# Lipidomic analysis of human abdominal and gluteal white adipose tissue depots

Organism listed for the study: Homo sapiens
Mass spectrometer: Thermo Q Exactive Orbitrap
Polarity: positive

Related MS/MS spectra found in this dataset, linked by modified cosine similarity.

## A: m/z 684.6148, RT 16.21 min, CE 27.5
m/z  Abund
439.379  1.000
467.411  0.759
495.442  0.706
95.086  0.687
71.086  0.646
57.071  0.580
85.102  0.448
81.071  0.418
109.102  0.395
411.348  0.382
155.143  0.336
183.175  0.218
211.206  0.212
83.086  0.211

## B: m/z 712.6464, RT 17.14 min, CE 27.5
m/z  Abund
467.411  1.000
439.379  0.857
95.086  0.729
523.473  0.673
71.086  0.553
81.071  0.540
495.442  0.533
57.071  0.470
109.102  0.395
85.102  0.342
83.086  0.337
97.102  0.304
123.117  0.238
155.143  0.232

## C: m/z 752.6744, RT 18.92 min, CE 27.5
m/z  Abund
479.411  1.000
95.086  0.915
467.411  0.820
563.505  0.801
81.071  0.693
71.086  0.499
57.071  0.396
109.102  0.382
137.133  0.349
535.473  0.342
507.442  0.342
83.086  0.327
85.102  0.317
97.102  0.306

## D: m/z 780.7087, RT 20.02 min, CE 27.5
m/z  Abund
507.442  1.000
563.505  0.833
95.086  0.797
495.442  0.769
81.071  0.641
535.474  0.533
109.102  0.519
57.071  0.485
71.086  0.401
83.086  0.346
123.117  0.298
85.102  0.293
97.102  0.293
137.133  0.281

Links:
D vs C: delta m/z 28.034, +C2H4
D vs A: delta m/z 96.094, +C7H12
B vs A: delta m/z 28.032, +C2H4

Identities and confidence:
C: Likely formula C46H86O6 ([M+NH4]+, ion C46H90NO6+). Class: Glycerolipids.
D: Lipid: TG 45:1 (C48H90O6, [M+NH4]+).
A: Level 3: TG 38:0 | C41H78O6 | [M+NH4]+. Only the total of carbons and double bonds is known.
B: Lipid: TG 40:0 (C43H82O6, [M+NH4]+).
